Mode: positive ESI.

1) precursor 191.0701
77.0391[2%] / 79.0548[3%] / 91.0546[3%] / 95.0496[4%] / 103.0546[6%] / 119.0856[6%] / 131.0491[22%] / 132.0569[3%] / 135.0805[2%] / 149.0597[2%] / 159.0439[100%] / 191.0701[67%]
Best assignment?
Level 3: related to the [M+H-H2O]+ ion of Sinapyl alcohol, COc1cc(C=CCO)cc(OC)c1O, with -H2 (-2.0157 Da). That gives C11H11O3+. Treat the relationship as a lead only. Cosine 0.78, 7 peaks. tR 4.6 min.
Assigned peaks: m/z 191.0701 C11H11O3+ precursor | m/z 159.0439 C10H7O2+ (CH4O lost) | m/z 149.0597 C9H9O2+ (C2H2O lost) | m/z 135.0805 C9H11O+ (C2O2 lost) | m/z 131.0491 C9H7O+ (C2H4O2 lost) | m/z 119.0856 C9H11+ (C2O3 lost) | m/z 103.0546 C8H7+ (C3H4O3 lost) | m/z 95.0496 C6H7O+ (C5H4O2 lost) | m/z 91.0546 C7H7+ (C4H4O3 lost) | m/z 79.0548 C6H7+ (C5H4O3 lost) | m/z 77.0391 C6H5+ (C5H6O3 lost)

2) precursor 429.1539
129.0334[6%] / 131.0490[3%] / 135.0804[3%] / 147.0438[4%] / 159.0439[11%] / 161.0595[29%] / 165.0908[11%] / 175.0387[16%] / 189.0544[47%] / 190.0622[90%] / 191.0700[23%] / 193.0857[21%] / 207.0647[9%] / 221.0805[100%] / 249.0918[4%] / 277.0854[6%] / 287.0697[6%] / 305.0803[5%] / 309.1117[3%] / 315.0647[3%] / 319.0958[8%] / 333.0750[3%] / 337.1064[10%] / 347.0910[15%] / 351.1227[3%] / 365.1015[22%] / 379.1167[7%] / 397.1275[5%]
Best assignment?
Likely formula C23H24O8 ([M+H]+, ion C23H25O8+). Confidence 0.85. tR 4.7 min.
Ranked candidates for C23H24O8 [M+H]+: 0.18 COC(=O)C=Cc1ccc(OCOc2ccc(C=CC(=O)OC)cc2OC)c(OC)c1 | 0.07 COC(=O)C=Cc1cc(OC)c2c(c1)C(C(=O)OC)C(c1ccc(OC)c(OC)c1)O2 | 0.75 other
Assigned peaks: m/z 397.1275 C22H21O7+ (CH4O lost) | m/z 365.1015 C21H17O6+ (C2H8O2 lost) | m/z 347.0910 C21H15O5+ (C2H10O3 lost) | m/z 337.1064 C20H17O5+ (C3H8O3 lost) | m/z 277.0854 C18H13O3+ (C5H12O5 lost) | m/z 221.0805 C12H13O4+ | m/z 207.0647 C11H11O4+ | m/z 193.0857 C11H13O3+ | m/z 191.0700 C11H11O3+ | m/z 190.0622 C11H10O3+• | m/z 189.0544 C11H9O3+ | m/z 175.0387 C10H7O3+ | m/z 165.0908 C10H13O2+ | m/z 161.0595 C10H9O2+ | m/z 159.0439 C10H7O2+ | m/z 129.0334 C9H5O+

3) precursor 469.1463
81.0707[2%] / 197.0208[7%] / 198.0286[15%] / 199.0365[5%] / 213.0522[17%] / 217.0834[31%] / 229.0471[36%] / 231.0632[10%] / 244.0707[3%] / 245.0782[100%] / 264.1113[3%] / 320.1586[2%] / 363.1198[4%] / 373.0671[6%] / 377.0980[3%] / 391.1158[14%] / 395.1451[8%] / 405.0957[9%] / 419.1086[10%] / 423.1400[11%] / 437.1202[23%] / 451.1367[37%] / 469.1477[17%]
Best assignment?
Ion formula C23H26NaO9+; adduct and structure open. Another ion of the same compound would help confirm this. Confidence 0.91. tR 4.7 min.
Assigned peaks: m/z 469.1477 C23H26NaO9+ precursor | m/z 451.1367 C23H24NaO8+ (H2O lost) | m/z 437.1202 C22H22NaO8+ (CH4O lost) | m/z 391.1158 C21H20NaO6+ (C2H6O3 lost) | m/z 245.0782 C12H14NaO4+ | m/z 231.0632 C11H12NaO4+ | m/z 229.0471 C11H10NaO4+ | m/z 217.0834 C11H14NaO3+ | m/z 213.0522 C11H10NaO3+ | m/z 199.0365 C10H8NaO3+ | m/z 198.0286 C10H7NaO3+• | m/z 197.0208 C10H6NaO3+

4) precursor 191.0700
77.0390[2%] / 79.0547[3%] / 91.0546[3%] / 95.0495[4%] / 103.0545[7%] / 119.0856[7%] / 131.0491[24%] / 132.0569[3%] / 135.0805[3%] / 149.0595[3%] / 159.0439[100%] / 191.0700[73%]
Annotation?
Ion formula C11H11O3+; adduct and structure open. Confidence 1.00. tR 4.7 min.
Assigned peaks: m/z 191.0700 C11H11O3+ precursor | m/z 159.0439 C10H7O2+ (CH4O lost) | m/z 131.0491 C9H7O+ (C2H4O2 lost) | m/z 119.0856 C9H11+ (C2O3 lost) | m/z 103.0545 C8H7+ (C3H4O3 lost) | m/z 95.0495 C6H7O+ (C5H4O2 lost)

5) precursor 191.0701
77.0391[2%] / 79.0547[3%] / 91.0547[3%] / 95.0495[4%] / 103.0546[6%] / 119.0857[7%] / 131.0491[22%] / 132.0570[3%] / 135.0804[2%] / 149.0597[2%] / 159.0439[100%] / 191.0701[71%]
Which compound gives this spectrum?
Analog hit: Sinapyl alcohol | COc1cc(C=CCO)cc(OC)c1O | [M+H-H2O]+ | delta -2.0157 | -H2. Ion formula C11H11O3+. The formula is firmer than the structure. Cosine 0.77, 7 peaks. tR 4.8 min.
Assigned peaks: m/z 191.0701 C11H11O3+ precursor | m/z 159.0439 C10H7O2+ (CH4O lost) | m/z 149.0597 C9H9O2+ (C2H2O lost) | m/z 135.0804 C9H11O+ (C2O2 lost) | m/z 131.0491 C9H7O+ (C2H4O2 lost) | m/z 119.0857 C9H11+ (C2O3 lost) | m/z 103.0546 C8H7+ (C3H4O3 lost) | m/z 95.0495 C6H7O+ (C5H4O2 lost) | m/z 91.0547 C7H7+ (C4H4O3 lost) | m/z 79.0547 C6H7+ (C5H4O3 lost) | m/z 77.0391 C6H5+ (C5H6O3 lost)

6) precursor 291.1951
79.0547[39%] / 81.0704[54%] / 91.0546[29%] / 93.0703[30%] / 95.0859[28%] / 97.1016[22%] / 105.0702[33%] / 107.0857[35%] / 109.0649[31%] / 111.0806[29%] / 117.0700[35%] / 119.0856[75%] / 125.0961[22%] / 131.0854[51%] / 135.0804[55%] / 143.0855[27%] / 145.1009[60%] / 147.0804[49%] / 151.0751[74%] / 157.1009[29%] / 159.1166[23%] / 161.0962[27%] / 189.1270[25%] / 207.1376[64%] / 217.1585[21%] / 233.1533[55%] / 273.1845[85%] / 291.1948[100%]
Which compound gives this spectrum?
Ion formula C18H27O3+; adduct and structure open. Confidence 1.00. tR 4.8 min.
Assigned peaks: m/z 291.1948 C18H27O3+ precursor | m/z 273.1845 C18H25O2+ (H2O lost) | m/z 233.1533 C15H21O2+ (C3H6O lost) | m/z 217.1585 C15H21O+ (C3H6O2 lost) | m/z 207.1376 C13H19O2+ (C5H8O lost) | m/z 189.1270 C13H17O+ (C5H10O2 lost) | m/z 161.0962 C11H13O+ (C7H14O2 lost) | m/z 159.1166 C12H15+ (C6H12O3 lost) | m/z 157.1009 C12H13+ (C6H14O3 lost) | m/z 151.0751 C9H11O2+ (C9H16O lost) | m/z 147.0804 C10H11O+ (C8H16O2 lost) | m/z 145.1009 C11H13+ (C7H14O3 lost) | m/z 143.0855 C11H11+ (C7H16O3 lost) | m/z 135.0804 C9H11O+ (C9H16O2 lost) | m/z 131.0854 C10H11+ (C8H16O3 lost) | m/z 125.0961 C8H13O+ (C10H14O2 lost) | m/z 119.0856 C9H11+ (C9H16O3 lost) | m/z 117.0700 C9H9+ (C9H18O3 lost) | m/z 111.0806 C7H11O+ (C11H16O2 lost) | m/z 109.0649 C7H9O+ (C11H18O2 lost) | m/z 107.0857 C8H11+ (C10H16O3 lost) | m/z 105.0702 C8H9+ (C10H18O3 lost) | m/z 97.1016 C7H13+ (C11H14O3 lost) | m/z 95.0859 C7H11+ (C11H16O3 lost) | m/z 93.0703 C7H9+ (C11H18O3 lost) | m/z 91.0546 C7H7+ | m/z 81.0704 C6H9+ | m/z 79.0547 C6H7+

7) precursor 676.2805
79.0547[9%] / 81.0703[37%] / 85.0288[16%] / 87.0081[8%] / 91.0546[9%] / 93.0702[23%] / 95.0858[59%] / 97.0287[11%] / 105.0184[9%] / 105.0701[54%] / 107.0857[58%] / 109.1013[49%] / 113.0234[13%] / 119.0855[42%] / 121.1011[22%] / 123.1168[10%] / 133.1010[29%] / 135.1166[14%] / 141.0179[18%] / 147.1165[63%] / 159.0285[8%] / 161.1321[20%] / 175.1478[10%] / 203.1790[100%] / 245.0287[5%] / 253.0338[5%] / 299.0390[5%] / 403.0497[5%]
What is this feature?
Likely formula C30H42O16 ([M+NH4]+, ion C30H46NO16+). Confidence 0.83. tR 4.9 min.
Assigned peaks: m/z 253.0338 C11H9O7+ | m/z 245.0287 C9H9O8+ | m/z 203.1790 C15H23+ | m/z 175.1478 C13H19+ | m/z 161.1321 C12H17+ | m/z 159.0285 C6H7O5+ | m/z 147.1165 C11H15+ | m/z 141.0179 C6H5O4+ | m/z 135.1166 C10H15+ | m/z 133.1010 C10H13+ | m/z 123.1168 C9H15+ | m/z 121.1011 C9H13+ | m/z 119.0855 C9H11+ | m/z 113.0234 C5H5O3+ | m/z 109.1013 C8H13+ | m/z 107.0857 C8H11+ | m/z 105.0701 C8H9+ | m/z 105.0184 C3H5O4+ | m/z 97.0287 C5H5O2+ | m/z 95.0858 C7H11+ | m/z 93.0702 C7H9+ | m/z 91.0546 C7H7+ | m/z 87.0081 C3H3O3+ | m/z 85.0288 C4H5O2+ | m/z 81.0703 C6H9+ | m/z 79.0547 C6H7+

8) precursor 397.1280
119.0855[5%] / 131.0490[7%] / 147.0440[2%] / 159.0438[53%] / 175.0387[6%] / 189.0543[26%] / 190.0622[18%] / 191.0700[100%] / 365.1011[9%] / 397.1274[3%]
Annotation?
Ion formula C22H21O7+; adduct and structure open. Confidence 0.99. tR 4.6 min.
Assigned peaks: m/z 397.1274 C22H21O7+ precursor | m/z 191.0700 C11H11O3+ | m/z 190.0622 C11H10O3+• | m/z 189.0543 C11H9O3+ | m/z 175.0387 C10H7O3+ | m/z 159.0438 C10H7O2+ | m/z 131.0490 C9H7O+ | m/z 119.0855 C9H11+

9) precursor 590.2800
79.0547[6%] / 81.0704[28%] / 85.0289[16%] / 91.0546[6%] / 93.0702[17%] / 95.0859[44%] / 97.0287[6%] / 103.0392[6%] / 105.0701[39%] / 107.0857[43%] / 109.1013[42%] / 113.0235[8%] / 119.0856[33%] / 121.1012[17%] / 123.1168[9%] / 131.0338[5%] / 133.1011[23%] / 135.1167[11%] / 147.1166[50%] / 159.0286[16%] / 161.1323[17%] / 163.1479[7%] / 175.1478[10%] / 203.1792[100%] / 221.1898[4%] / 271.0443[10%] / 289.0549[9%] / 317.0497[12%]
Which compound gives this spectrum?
Likely formula C27H40O13 ([M+NH4]+, ion C27H44NO13+). Confidence 0.97. tR 4.7 min.
Assigned peaks: m/z 289.0549 C11H13O9+ | m/z 271.0443 C11H11O8+ | m/z 221.1898 C15H25O+ | m/z 203.1792 C15H23+ | m/z 175.1478 C13H19+ | m/z 163.1479 C12H19+ | m/z 161.1323 C12H17+ | m/z 159.0286 C6H7O5+ | m/z 147.1166 C11H15+ | m/z 135.1167 C10H15+ | m/z 133.1011 C10H13+ | m/z 131.0338 C5H7O4+ | m/z 123.1168 C9H15+ | m/z 121.1012 C9H13+ | m/z 119.0856 C9H11+ | m/z 113.0235 C5H5O3+ | m/z 109.1013 C8H13+ | m/z 107.0857 C8H11+ | m/z 105.0701 C8H9+ | m/z 103.0392 C4H7O3+ | m/z 97.0287 C5H5O2+ | m/z 95.0859 C7H11+ | m/z 93.0702 C7H9+ | m/z 91.0546 C7H7+ | m/z 85.0289 C4H5O2+ | m/z 81.0704 C6H9+ | m/z 79.0547 C6H7+

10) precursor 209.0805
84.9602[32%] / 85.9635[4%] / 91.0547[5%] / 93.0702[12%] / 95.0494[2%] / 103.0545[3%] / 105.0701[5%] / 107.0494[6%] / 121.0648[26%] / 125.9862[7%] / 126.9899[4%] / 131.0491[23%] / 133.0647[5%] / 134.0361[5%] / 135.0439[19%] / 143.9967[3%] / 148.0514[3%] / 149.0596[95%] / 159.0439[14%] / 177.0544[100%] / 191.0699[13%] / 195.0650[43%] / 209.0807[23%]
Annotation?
Ion formula C11H13O4+; adduct and structure open. Confidence 1.00. tR 4.9 min.
Assigned peaks: m/z 209.0807 C11H13O4+ precursor | m/z 195.0650 C10H11O4+ (CH2 lost) | m/z 191.0699 C11H11O3+ (H2O lost) | m/z 177.0544 C10H9O3+ (CH4O lost) | m/z 159.0439 C10H7O2+ (CH6O2 lost) | m/z 149.0596 C9H9O2+ (C2H4O2 lost) | m/z 135.0439 C8H7O2+ (C3H6O2 lost) | m/z 133.0647 C9H9O+ (C2H4O3 lost) | m/z 131.0491 C9H7O+ (C2H6O3 lost) | m/z 121.0648 C8H9O+ (C3H4O3 lost) | m/z 107.0494 C7H7O+ (C4H6O3 lost) | m/z 105.0701 C8H9+ (C3H4O4 lost) | m/z 93.0702 C7H9+ (C4H4O4 lost) | m/z 91.0547 C7H7+ (C4H6O4 lost)

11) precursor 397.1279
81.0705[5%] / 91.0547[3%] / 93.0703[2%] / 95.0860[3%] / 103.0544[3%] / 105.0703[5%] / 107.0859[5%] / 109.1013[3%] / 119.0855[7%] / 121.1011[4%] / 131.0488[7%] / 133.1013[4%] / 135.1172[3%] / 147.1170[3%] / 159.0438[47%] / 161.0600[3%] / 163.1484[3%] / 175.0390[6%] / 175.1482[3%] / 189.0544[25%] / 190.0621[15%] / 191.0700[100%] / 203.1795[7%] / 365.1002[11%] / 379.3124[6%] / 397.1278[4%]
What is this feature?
Ion formula C22H21O7+; adduct and structure open. Confidence 0.99. tR 4.8 min.
Assigned peaks: m/z 397.1278 C22H21O7+ precursor | m/z 191.0700 C11H11O3+ | m/z 190.0621 C11H10O3+• | m/z 189.0544 C11H9O3+ | m/z 175.0390 C10H7O3+ | m/z 159.0438 C10H7O2+ | m/z 131.0488 C9H7O+ | m/z 119.0855 C9H11+ | m/z 107.0859 C8H11+ | m/z 105.0703 C8H9+ | m/z 81.0705 C6H9+

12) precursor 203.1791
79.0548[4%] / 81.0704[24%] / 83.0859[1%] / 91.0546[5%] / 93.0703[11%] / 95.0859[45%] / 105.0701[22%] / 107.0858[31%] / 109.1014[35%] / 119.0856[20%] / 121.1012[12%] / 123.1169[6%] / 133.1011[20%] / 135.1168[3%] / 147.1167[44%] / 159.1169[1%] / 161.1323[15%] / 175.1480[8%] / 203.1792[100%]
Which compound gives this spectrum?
Ion formula C15H23+; adduct and structure open. Confidence 1.00. tR 4.8 min.
Assigned peaks: m/z 203.1792 C15H23+ precursor | m/z 175.1480 C13H19+ (C2H4 lost) | m/z 161.1323 C12H17+ (C3H6 lost) | m/z 147.1167 C11H15+ (C4H8 lost) | m/z 135.1168 C10H15+ (C5H8 lost) | m/z 133.1011 C10H13+ (C5H10 lost) | m/z 123.1169 C9H15+ (C6H8 lost) | m/z 121.1012 C9H13+ (C6H10 lost) | m/z 119.0856 C9H11+ (C6H12 lost) | m/z 109.1014 C8H13+ (C7H10 lost) | m/z 107.0858 C8H11+ (C7H12 lost) | m/z 105.0701 C8H9+ (C7H14 lost) | m/z 95.0859 C7H11+ (C8H12 lost) | m/z 93.0703 C7H9+ (C8H14 lost) | m/z 91.0546 C7H7+ (C8H16 lost) | m/z 81.0704 C6H9+ (C9H14 lost) | m/z 79.0548 C6H7+ (C9H16 lost)

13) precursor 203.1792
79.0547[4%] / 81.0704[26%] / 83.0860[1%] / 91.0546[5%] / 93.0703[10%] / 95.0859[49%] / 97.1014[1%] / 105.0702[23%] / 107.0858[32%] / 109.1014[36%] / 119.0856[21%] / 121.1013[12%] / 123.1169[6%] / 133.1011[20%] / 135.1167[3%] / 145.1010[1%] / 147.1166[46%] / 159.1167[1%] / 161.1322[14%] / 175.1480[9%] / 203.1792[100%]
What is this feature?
Ion formula C15H23+; adduct and structure open. Confidence 1.00. tR 4.7 min.
Assigned peaks: m/z 203.1792 C15H23+ precursor | m/z 175.1480 C13H19+ (C2H4 lost) | m/z 161.1322 C12H17+ (C3H6 lost) | m/z 147.1166 C11H15+ (C4H8 lost) | m/z 135.1167 C10H15+ (C5H8 lost) | m/z 133.1011 C10H13+ (C5H10 lost) | m/z 123.1169 C9H15+ (C6H8 lost) | m/z 121.1013 C9H13+ (C6H10 lost) | m/z 119.0856 C9H11+ (C6H12 lost) | m/z 109.1014 C8H13+ (C7H10 lost) | m/z 107.0858 C8H11+ (C7H12 lost) | m/z 105.0702 C8H9+ (C7H14 lost) | m/z 95.0859 C7H11+ (C8H12 lost) | m/z 93.0703 C7H9+ (C8H14 lost) | m/z 91.0546 C7H7+ (C8H16 lost) | m/z 81.0704 C6H9+ (C9H14 lost) | m/z 79.0547 C6H7+ (C9H16 lost)

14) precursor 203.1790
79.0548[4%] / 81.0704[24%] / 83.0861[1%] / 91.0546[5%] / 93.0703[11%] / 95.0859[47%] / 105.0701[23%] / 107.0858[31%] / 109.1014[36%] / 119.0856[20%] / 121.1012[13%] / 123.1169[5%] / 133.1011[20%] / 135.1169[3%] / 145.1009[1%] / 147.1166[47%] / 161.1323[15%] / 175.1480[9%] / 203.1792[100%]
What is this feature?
Ion formula C15H23+; adduct and structure open. Confidence 1.00. tR 4.9 min.
Assigned peaks: m/z 203.1792 C15H23+ precursor | m/z 175.1480 C13H19+ (C2H4 lost) | m/z 161.1323 C12H17+ (C3H6 lost) | m/z 147.1166 C11H15+ (C4H8 lost) | m/z 135.1169 C10H15+ (C5H8 lost) | m/z 133.1011 C10H13+ (C5H10 lost) | m/z 123.1169 C9H15+ (C6H8 lost) | m/z 121.1012 C9H13+ (C6H10 lost) | m/z 119.0856 C9H11+ (C6H12 lost) | m/z 109.1014 C8H13+ (C7H10 lost) | m/z 107.0858 C8H11+ (C7H12 lost) | m/z 105.0701 C8H9+ (C7H14 lost) | m/z 95.0859 C7H11+ (C8H12 lost) | m/z 93.0703 C7H9+ (C8H14 lost) | m/z 91.0546 C7H7+ (C8H16 lost) | m/z 81.0704 C6H9+ (C9H14 lost) | m/z 79.0548 C6H7+ (C9H16 lost)

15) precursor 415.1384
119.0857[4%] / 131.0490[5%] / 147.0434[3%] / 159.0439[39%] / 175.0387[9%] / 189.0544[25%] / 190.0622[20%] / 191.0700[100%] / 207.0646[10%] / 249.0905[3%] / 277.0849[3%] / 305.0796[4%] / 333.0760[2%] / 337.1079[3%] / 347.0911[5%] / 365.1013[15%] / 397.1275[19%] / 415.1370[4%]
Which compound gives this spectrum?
Ion formula C22H23O8+; adduct and structure open. Confidence 1.00. tR 4.8 min.
Assigned peaks: m/z 415.1370 C22H23O8+ precursor | m/z 397.1275 C22H21O7+ (H2O lost) | m/z 365.1013 C21H17O6+ (CH6O2 lost) | m/z 347.0911 C21H15O5+ (CH8O3 lost) | m/z 207.0646 C11H11O4+ | m/z 191.0700 C11H11O3+ | m/z 190.0622 C11H10O3+• | m/z 189.0544 C11H9O3+ | m/z 175.0387 C10H7O3+ | m/z 159.0439 C10H7O2+ | m/z 131.0490 C9H7O+

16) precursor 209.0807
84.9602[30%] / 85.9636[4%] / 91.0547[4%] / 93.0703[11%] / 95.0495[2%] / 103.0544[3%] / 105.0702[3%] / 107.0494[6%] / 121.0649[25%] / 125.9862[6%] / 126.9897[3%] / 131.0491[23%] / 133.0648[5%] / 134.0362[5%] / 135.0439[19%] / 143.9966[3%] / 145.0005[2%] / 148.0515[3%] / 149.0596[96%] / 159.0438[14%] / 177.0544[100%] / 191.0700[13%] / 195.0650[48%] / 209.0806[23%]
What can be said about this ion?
Ion formula C11H13O4+; adduct and structure open. Confidence 1.00. tR 4.7 min.
Assigned peaks: m/z 209.0806 C11H13O4+ precursor | m/z 195.0650 C10H11O4+ (CH2 lost) | m/z 191.0700 C11H11O3+ (H2O lost) | m/z 177.0544 C10H9O3+ (CH4O lost) | m/z 159.0438 C10H7O2+ (CH6O2 lost) | m/z 149.0596 C9H9O2+ (C2H4O2 lost) | m/z 135.0439 C8H7O2+ (C3H6O2 lost) | m/z 133.0648 C9H9O+ (C2H4O3 lost) | m/z 131.0491 C9H7O+ (C2H6O3 lost) | m/z 121.0649 C8H9O+ (C3H4O3 lost) | m/z 107.0494 C7H7O+ (C4H6O3 lost) | m/z 93.0703 C7H9+ (C4H4O4 lost)

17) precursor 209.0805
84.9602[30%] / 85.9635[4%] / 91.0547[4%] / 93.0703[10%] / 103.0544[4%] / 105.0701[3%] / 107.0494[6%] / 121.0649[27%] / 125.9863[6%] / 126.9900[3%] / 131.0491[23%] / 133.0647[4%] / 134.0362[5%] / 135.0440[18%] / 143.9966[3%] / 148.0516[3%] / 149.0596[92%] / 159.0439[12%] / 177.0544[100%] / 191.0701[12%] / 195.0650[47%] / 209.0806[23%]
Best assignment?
Ion formula C11H13O4+; adduct and structure open. Confidence 1.00. tR 4.8 min.
Assigned peaks: m/z 209.0806 C11H13O4+ precursor | m/z 195.0650 C10H11O4+ (CH2 lost) | m/z 191.0701 C11H11O3+ (H2O lost) | m/z 177.0544 C10H9O3+ (CH4O lost) | m/z 159.0439 C10H7O2+ (CH6O2 lost) | m/z 149.0596 C9H9O2+ (C2H4O2 lost) | m/z 135.0440 C8H7O2+ (C3H6O2 lost) | m/z 133.0647 C9H9O+ (C2H4O3 lost) | m/z 131.0491 C9H7O+ (C2H6O3 lost) | m/z 121.0649 C8H9O+ (C3H4O3 lost) | m/z 107.0494 C7H7O+ (C4H6O3 lost) | m/z 93.0703 C7H9+ (C4H4O4 lost)

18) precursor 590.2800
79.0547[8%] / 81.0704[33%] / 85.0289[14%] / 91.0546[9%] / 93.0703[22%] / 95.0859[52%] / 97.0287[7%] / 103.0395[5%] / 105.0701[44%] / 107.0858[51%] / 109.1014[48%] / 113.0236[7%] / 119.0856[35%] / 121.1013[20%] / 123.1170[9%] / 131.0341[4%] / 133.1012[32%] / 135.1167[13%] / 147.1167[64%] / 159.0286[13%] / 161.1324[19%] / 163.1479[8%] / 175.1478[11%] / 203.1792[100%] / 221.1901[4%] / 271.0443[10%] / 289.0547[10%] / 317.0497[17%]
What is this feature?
Likely formula C27H40O13 ([M+NH4]+, ion C27H44NO13+). Confidence 0.97. tR 4.8 min.
Assigned peaks: m/z 317.0497 C12H13O10+ | m/z 271.0443 C11H11O8+ | m/z 203.1792 C15H23+ | m/z 175.1478 C13H19+ | m/z 163.1479 C12H19+ | m/z 161.1324 C12H17+ | m/z 159.0286 C6H7O5+ | m/z 147.1167 C11H15+ | m/z 135.1167 C10H15+ | m/z 133.1012 C10H13+ | m/z 131.0341 C5H7O4+ | m/z 123.1170 C9H15+ | m/z 121.1013 C9H13+ | m/z 119.0856 C9H11+ | m/z 113.0236 C5H5O3+ | m/z 109.1014 C8H13+ | m/z 107.0858 C8H11+ | m/z 105.0701 C8H9+ | m/z 103.0395 C4H7O3+ | m/z 97.0287 C5H5O2+ | m/z 95.0859 C7H11+ | m/z 93.0703 C7H9+ | m/z 91.0546 C7H7+ | m/z 85.0289 C4H5O2+ | m/z 81.0704 C6H9+ | m/z 79.0547 C6H7+

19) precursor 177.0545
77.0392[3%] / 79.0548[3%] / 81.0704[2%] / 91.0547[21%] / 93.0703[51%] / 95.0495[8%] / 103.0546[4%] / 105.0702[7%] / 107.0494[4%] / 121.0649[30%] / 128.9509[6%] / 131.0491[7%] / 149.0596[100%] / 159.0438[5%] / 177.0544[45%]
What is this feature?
Ion formula C10H9O3+; adduct and structure open. Likely class: Benzofurans. Confidence 1.00. tR 4.9 min.
Assigned peaks: m/z 177.0544 C10H9O3+ precursor | m/z 159.0438 C10H7O2+ (H2O lost) | m/z 149.0596 C9H9O2+ (CO lost) | m/z 131.0491 C9H7O+ (CH2O2 lost) | m/z 121.0649 C8H9O+ (C2O2 lost) | m/z 107.0494 C7H7O+ (C3H2O2 lost) | m/z 105.0702 C8H9+ (C2O3 lost) | m/z 103.0546 C8H7+ (C2H2O3 lost) | m/z 95.0495 C6H7O+ (C4H2O2 lost) | m/z 93.0703 C7H9+ (C3O3 lost) | m/z 91.0547 C7H7+ (C3H2O3 lost)

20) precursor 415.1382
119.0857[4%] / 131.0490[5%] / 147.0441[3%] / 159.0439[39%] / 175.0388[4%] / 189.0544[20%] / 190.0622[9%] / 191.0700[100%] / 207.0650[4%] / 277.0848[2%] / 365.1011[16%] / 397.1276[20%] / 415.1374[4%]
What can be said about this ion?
Ion formula C22H23O8+; adduct and structure open. Confidence 1.00. tR 4.6 min.
Assigned peaks: m/z 415.1374 C22H23O8+ precursor | m/z 397.1276 C22H21O7+ (H2O lost) | m/z 207.0650 C11H11O4+ | m/z 191.0700 C11H11O3+ | m/z 189.0544 C11H9O3+ | m/z 175.0388 C10H7O3+ | m/z 159.0439 C10H7O2+ | m/z 131.0490 C9H7O+

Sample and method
Species: Stachytarpheta cayennensis
Instrument: Q Exactive
Latitude and longitude as deposited: 21.59 N, 157.96 W
Method: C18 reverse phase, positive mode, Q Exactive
Extract: methanol-water (4:1)
Material: plant
Project: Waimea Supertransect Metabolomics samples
